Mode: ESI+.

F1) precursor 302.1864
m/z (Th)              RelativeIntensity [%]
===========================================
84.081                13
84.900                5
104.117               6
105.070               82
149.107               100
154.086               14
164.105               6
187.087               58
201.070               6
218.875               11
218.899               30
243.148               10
Likely formula C17H23N3O2 ([M+H]+, ion C17H24N3O2+). Confidence 0.84. Eluted at 3.1 min.
Annotated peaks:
m/z 187.087 C11H11N2O+
m/z 154.086 C8H12NO2+
m/z 149.107 C9H13N2+
m/z 105.070 C8H9+
m/z 84.081 C5H10N+

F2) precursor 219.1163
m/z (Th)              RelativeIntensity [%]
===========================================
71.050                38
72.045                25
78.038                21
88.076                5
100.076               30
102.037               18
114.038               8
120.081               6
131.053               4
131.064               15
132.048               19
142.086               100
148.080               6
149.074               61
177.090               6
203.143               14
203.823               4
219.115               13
Likely formula C9H18N2O2S ([M+H]+, ion C9H19N2O2S+). Confidence 0.97. Eluted at 3.1 min.
Annotated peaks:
m/z 219.115 C9H19N2O2S+ (precursor)
m/z 149.074 C5H13N2OS+
m/z 148.080 C6H14NOS+
m/z 142.086 C7H12NO2+
m/z 132.048 C5H10NOS+
m/z 131.064 C5H11N2S+
m/z 131.053 C6H11OS+
m/z 120.081 C8H10N+
m/z 114.038 C5H8NS+
m/z 102.037 C4H8NS+
m/z 100.076 C5H10NO+
m/z 88.076 C4H10NO+
m/z 78.038 C2H8NS+
m/z 72.045 C3H6NO+
m/z 71.050 C4H7O+
Chance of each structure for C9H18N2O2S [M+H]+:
CC(C)C(=O)NCCC(=O)NCCS (in silico) (0.16)
N-[3-oxo-3-(2-sulfanylethylamino)propyl]butanamide, CCCC(=O)NCCC(=O)NCCS (0.08)
something else (0.76)

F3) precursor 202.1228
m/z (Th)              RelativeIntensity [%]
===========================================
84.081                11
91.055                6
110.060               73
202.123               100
The ion is C13H16NO+. Confidence 0.99. Eluted at 3.1 min.
Annotated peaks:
m/z 202.123 C13H16NO+ (precursor)
m/z 110.060 C6H8NO+
m/z 91.055 C7H7+
m/z 84.081 C5H10N+

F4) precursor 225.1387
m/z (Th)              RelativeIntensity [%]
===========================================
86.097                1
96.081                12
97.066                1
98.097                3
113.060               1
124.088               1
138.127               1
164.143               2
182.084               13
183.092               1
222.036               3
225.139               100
Likely formula C15H16N2 ([M+H]+, ion C15H17N2+). Confidence 0.98. Eluted at 3.3 min.
Annotated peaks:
m/z 225.139 C15H17N2+ (precursor)
m/z 183.092 C12H11N2+
m/z 182.084 C12H10N2+•
m/z 98.097 C6H12N+
m/z 96.081 C6H10N+
m/z 86.097 C5H12N+
Chance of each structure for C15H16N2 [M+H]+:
1-(2-methylpropyl)-9H-pyrido[3,4-b]indole, CC(C)Cc1nccc2c1[nH]c1ccccc12 (0.34)
1-butyl-9H-pyrido[3,4-b]indole, CCCCc1nccc2c1[nH]c1ccccc12 (0.23)
Marinoquinoline B, CC(C)Cc1nc2ccccc2c2cc[nH]c12 (0.13)
something else (0.30)

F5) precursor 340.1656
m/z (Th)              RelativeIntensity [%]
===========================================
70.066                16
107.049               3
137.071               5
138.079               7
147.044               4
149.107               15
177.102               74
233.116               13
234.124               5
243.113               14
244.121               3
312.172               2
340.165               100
The ion is C19H22N3O3+. Likely class: Carboxylic acids and derivatives. Confidence 0.96. Eluted at 3.1 min.
Annotated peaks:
m/z 340.165 C19H22N3O3+ (precursor)
m/z 243.113 C14H15N2O2+
m/z 234.124 C12H16N3O2+
m/z 233.116 C12H15N3O2+•
m/z 177.102 C10H13N2O+
m/z 149.107 C9H13N2+
m/z 147.044 C9H7O2+
m/z 137.071 C7H9N2O+
m/z 70.066 C4H8N+

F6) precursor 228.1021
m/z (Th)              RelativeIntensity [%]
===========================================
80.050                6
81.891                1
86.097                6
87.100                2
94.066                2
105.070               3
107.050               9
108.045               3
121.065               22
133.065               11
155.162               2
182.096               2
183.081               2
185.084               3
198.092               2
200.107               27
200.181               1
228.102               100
The ion is C14H14NO2+. Confidence 0.99. Eluted at 3.1 min.
Annotated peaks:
m/z 228.102 C14H14NO2+ (precursor)
m/z 200.107 C13H14NO+
m/z 198.092 C13H12NO+
m/z 183.081 C13H11O+
m/z 182.096 C13H12N+
m/z 133.065 C9H9O+
m/z 121.065 C8H9O+
m/z 108.045 C6H6NO+
m/z 107.050 C7H7O+
m/z 105.070 C8H9+
m/z 94.066 C6H8N+
m/z 80.050 C5H6N+

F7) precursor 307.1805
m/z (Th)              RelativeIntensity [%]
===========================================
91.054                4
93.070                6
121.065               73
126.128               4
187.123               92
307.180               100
The ion is C20H23N2O+. Confidence 0.99. Eluted at 3.3 min.
Annotated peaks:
m/z 307.180 C20H23N2O+ (precursor)
m/z 187.123 C12H15N2+
m/z 121.065 C8H9O+
m/z 93.070 C7H9+
m/z 91.054 C7H7+

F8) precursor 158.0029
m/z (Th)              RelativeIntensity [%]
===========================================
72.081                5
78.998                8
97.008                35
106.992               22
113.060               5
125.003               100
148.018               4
Unknown. Eluted at 3.2 min.

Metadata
Sample origin: Escherichia coli
Instrument: Q Exactive HF
Preparation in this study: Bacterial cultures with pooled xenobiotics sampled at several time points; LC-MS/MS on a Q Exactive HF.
Method: Q Exactive HF
Time: time point 7
Data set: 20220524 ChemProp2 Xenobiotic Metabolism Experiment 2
